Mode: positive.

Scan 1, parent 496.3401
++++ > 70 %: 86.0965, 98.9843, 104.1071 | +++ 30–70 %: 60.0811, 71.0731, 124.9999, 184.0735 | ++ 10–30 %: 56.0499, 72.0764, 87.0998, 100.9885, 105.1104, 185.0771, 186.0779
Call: Main product ions: 104.1071 C5H14NO+, 86.0965 C5H12N+. lysophosphatidylcholine; LPC 16:0; C24H50NO7P; [M+H]+. Retention time: 545 s. Energy setting: 53.

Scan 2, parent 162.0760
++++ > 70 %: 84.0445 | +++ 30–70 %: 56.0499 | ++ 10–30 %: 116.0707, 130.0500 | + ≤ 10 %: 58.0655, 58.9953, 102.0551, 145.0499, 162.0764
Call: Glutamic acid gamma methyl ester, C6H11NO4, [M+H]+, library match (level 2). SMILES COC(=O)CCC(N)C(=O)O. Retention time: 546 s. Energy setting: 53.

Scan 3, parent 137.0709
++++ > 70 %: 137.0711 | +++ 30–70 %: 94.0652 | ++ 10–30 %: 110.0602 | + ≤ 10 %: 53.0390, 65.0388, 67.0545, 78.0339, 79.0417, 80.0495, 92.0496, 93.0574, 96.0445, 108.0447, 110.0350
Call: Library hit: 1-Methylnicotinamide; C7H9N2O; [M]+; C[n+]1cccc(C(N)=O)c1. Retention time: 555 s. Energy setting: 53.

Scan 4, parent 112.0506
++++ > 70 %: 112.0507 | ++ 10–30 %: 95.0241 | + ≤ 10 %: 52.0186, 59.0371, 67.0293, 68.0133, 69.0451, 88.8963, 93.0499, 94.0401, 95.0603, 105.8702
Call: Neutral formula C4H5N3O ([M+H]+); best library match Cytosine, SMILES N=c1ccnc(O)[nH]1. Retention time: 558 s. Energy setting: 53.

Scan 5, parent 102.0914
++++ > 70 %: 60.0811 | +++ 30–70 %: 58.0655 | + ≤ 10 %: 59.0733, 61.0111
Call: Fragments: 60.0811 C3H10N+, 58.0655 C3H8N+. Ion formula C5H12NO+; adduct and structure open. Retention time: 561 s. Energy setting: 53.
Ranked candidates for C5H12NO [M]+: acetyl(trimethyl)azanium, CC(=O)[N+](C)(C)C (36%) | Glycine betaine aldehyde, C[N+](C)(C)CC=O (6%) | other (58%)

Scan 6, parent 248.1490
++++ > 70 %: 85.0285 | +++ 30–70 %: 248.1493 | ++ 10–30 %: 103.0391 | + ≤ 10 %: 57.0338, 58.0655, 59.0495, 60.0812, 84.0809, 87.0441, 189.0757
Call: Lipid CAR 4:0;O (C11H21NO5, [M+H]+), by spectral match. The places of the oxygens and of any double bond are not determined. Retention time: 561 s. Energy setting: 53.

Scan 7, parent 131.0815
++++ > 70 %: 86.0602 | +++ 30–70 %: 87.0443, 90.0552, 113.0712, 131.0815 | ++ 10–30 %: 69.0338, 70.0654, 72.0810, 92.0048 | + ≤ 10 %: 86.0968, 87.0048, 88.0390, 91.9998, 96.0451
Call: Ion formula C5H11N2O2+; adduct and structure open. Retention time: 561 s. Energy setting: 53.

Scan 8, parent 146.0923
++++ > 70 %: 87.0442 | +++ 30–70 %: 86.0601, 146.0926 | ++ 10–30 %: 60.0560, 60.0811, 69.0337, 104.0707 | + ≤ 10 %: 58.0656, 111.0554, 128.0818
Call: 4-guanidinobutanoic acid, C5H11N3O2, [M+H]+, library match (level 2). SMILES NC(N)=NCCCC(=O)O Stereochemistry is not determined. Retention time: 564 s. Energy setting: 53.

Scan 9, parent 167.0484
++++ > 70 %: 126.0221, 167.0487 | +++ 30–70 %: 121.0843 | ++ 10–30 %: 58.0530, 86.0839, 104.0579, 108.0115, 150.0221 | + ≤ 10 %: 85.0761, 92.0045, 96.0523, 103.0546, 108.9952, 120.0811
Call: Main product ions: 150.0221 C4H8NO3S+, 126.0221 C2H8NO3S+, 108.9952 C2H5O3S+, 108.0115 C2H6NO2S+, 85.0761 C4H9N2+. Ion formula C4H11N2O3S+; adduct and structure open. Retention time: 565 s. Energy setting: 53.

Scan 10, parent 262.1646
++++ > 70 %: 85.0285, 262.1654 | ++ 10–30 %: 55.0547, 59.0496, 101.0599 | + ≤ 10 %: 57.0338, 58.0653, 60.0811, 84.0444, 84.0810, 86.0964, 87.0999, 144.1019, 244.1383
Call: Assigned ions: 101.0599 C5H9O2+, 85.0285 C4H5O2+, 59.0496 C3H7O+, 55.0547 C4H7+. acylcarnitine; CAR 5:0;O; C12H23NO5; [M+H]+. Retention time: 565 s. Energy setting: 53.

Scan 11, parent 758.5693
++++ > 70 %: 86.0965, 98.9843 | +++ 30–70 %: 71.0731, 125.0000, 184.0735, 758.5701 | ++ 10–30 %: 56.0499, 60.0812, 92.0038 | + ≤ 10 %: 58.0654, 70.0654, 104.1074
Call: [M+H]+ of PC 34:2, C42H80NO8P (rule-based lipid annotation). Retention time: 581 s. Energy setting: 53.

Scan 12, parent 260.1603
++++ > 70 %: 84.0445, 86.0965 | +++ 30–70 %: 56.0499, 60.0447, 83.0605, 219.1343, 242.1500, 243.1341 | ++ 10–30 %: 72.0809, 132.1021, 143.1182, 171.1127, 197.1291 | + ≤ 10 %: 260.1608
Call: Assigned ions: 242.1500 C11H20N3O3+, 86.0965 C5H12N+, 84.0445 C4H6NO+. Ion formula C11H22N3O4+; adduct and structure open. Retention time: 584 s. Energy setting: 53.

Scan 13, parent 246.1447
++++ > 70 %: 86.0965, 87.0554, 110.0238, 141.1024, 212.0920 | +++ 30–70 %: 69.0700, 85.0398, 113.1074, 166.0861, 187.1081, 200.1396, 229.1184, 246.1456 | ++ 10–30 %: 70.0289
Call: Fragments: 229.1184 C10H17N2O4+, 141.1024 C7H13N2O+, 110.0238 C5H4NO2+, 87.0554 C3H7N2O+, 86.0965 C5H12N+, 69.0700 C5H9+. C10H20N3O4+; most likely C10H19N3O4 as [M+H]+. No structure assigned. Retention time: 584 s. Energy setting: 53.
Ranked candidates for C10H19N3O4 [M+H]+: Asparaginyl-Isoleucine, CCC(C)C(NC(=O)C(N)CC(N)=O)C(=O)O (18%) | Asn-Leu, CC(C)CC(NC(=O)C(N)CC(N)=O)C(=O)O (4%) | other (78%)

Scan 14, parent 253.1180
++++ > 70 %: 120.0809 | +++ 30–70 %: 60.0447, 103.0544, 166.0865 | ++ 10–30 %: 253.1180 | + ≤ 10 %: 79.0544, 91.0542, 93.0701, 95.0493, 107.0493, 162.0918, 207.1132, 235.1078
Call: [M+H]+ of C12H16N2O4. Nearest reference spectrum Ser-phe, NC(CO)C(=O)NC(Cc1ccccc1)C(=O)O; the fit is partial, so an isomer is as likely. Retention time: 586 s. Energy setting: 53.

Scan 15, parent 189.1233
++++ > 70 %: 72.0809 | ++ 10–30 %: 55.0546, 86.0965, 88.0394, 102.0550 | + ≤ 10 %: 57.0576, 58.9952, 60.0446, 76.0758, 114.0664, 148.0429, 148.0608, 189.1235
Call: C8H17N2O3+; most likely C8H16N2O3 as [M+H]+. No structure assigned. Retention time: 587 s. Energy setting: 53.
Ranked candidates for C8H16N2O3 [M+H]+: Val-L-Ala, CC(NC(=O)C(N)C(C)C)C(=O)O (28%) | other (72%)

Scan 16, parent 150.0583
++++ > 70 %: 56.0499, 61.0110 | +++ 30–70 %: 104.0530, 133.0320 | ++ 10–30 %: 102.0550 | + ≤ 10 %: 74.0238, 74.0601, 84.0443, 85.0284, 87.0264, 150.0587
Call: Losses: H3N (ammonia) to 133.0320, CH2O2 (formic acid (or H2O + CO)) to 104.0530, CH4S (methanethiol) to 102.0550. Putatively Methionine (C5H11NO2S, [M+H]+): CSCCC(N)C(=O)O. Retention time: 590 s. Energy setting: 53.

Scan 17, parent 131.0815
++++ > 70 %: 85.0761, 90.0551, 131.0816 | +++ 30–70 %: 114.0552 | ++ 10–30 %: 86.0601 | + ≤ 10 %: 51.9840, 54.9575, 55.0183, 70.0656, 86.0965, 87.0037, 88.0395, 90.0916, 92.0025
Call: Ion formula C5H11N2O2+; adduct and structure open. Class: Carboxylic acids and derivatives. Retention time: 590 s. Energy setting: 53.

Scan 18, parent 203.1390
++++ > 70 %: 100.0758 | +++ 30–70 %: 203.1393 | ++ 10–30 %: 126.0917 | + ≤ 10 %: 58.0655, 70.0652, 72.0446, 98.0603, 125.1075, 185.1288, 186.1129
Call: Ion formula C9H19N2O3+; adduct and structure open. Retention time: 590 s. Energy setting: 53.

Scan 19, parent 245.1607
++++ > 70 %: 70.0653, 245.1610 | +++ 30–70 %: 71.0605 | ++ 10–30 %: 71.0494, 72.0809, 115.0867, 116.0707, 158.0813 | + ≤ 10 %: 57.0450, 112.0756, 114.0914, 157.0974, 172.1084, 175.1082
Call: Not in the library, but it fragments like Symmetric dimethylarginine (CN=C(NC)NCCCC(N)C(=O)O) offset by +42.0106 = +C2H2O. (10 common, 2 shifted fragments) Formula C10H20N4O3, [M+H]+. Probably an acetyl group added; the site is not known. Treat the relationship as a lead only. Retention time: 590 s. Energy setting: 53.

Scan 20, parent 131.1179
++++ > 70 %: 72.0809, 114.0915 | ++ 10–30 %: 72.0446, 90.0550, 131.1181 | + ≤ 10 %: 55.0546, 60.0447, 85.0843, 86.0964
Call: Losses: H3N (ammonia) to 114.0915. [M+H]+, C6H14N2O, CC(=O)NCCCCN, N-acetylputrescine [level 2]. Retention time: 606 s. Energy setting: 53.

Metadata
Species: Mus musculus
MS platform: Thermo Q Exactive Orbitrap
Sample: material: duodenum intestinal content; treatment: vehicle (saline); time: 4 h after injection; sample source: Intestinal content; chromatography: HILIC; Merck SeQuant ZIC-HILIC (150 x 2.1 mm, 5 µm)
Dataset: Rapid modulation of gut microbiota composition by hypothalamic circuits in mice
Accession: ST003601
